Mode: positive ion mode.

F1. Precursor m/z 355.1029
163.0383  100 C9H7O3+; 193.0486  19 C10H9O4+; 145.0239  18; 135.0414  15; 153.0185  14 C7H5O4+; 237.0263  13; 207.0317  12; 117.0317  11; 146.0314  10; 290.0962  9; 309.0551  8; 128.9911  7; 118.9898  7; 228.0907  6
Best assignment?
Composition C16H19O9+; not identified further. Class: Cinnamic acids and derivatives. Eluted at 2.0 min.

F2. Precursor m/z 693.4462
595.4696  100 C37H64NaO4+; 573.4853  89 C35H66NaO4+; 596.4733  39; 693.4454  38 precursor; 120.9650  23; 574.4828  22; 575.4940  21; 597.4776  16; 576.4888  11; 95.0861  10 C7H11+; 239.2360  9 C16H31O+; 147.1126  8; 240.2406  8; 283.2651  7
Which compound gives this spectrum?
Lipid PA 34:3 (C37H67O8P, [M+Na]+); chains and positions are not fixed. Eluted at 11.5 min.

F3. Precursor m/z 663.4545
495.2657  100 C30H40O4P+; 551.3295  60 C34H48O4P+; 439.2022  38 C26H32O4P+; 496.2700  30; 607.3907  28 C38H56O4P+; 552.3322  19; 608.3954  11; 440.2075  8; 383.1413  8 C22H24O4P+; 663.4547  7 precursor; 497.2743  4; 553.3329  4; 609.3987  3; 327.0783  2
Which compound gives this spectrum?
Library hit: Tris(2,4-di-tert-butylphenyl)phosphate; C42H63O4P; [M+H]+; c1c(C(C)(C)C)ccc(OP(=O)(Oc2ccc(C(C)(C)C)cc2C(C)(C)C)Oc2ccc(C(C)(C)C)cc2C(C)(C)C)c1C(C)(C)C. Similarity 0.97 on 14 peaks. Eluted at 10.3 min.

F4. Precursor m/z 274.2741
274.2732  100 precursor; 256.2617  13 C16H34NO+; 102.0906  4 C5H12NO+; 106.0874  3; 231.2413  1; 230.2510  1; 150.1416  1; 107.0888  1; 257.2608  1; 120.0849  1; 212.2410  1; 215.0886  1; 173.0941  1; 226.2562  1
Annotation?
Composition C16H36NO2+; not identified further. Eluted at 4.9 min.
Chance of each structure: Palmitic acid, CCCCCCCCCCCCCCCC(=O)O as [M+NH4]+ 0.22; Lauryldiethanolamine, CCCCCCCCCCCCN(CCO)CCO as [M+H]+ 0.09; none of these 0.69

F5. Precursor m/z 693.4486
573.4863  100 C35H66NaO4+; 595.4711  100 C37H64NaO4+; 596.4761  63 C37H65NaO4+•; 574.4951  44; 597.4814  37 C37H66NaO4+; 575.4905  34; 693.4384  32 precursor; 120.9655  32; 239.2347  27; 261.2201  17; 576.5128  15; 433.2353  14 C21H38O7P+; 95.0868  13; 593.4561  12
What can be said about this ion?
Lipid PA 34:3 (C37H67O8P, [M+Na]+); chains and positions are not fixed. Eluted at 11.0 min.

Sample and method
Sample origin: Acer (maple)
MS platform: maXis
Sample metadata: material: maple leaves; extract: DCM:MeOH 2:1; method: maXis Q-TOF, C18, positive ESI
Title: 3DAtta texana fungus garden
MassIVE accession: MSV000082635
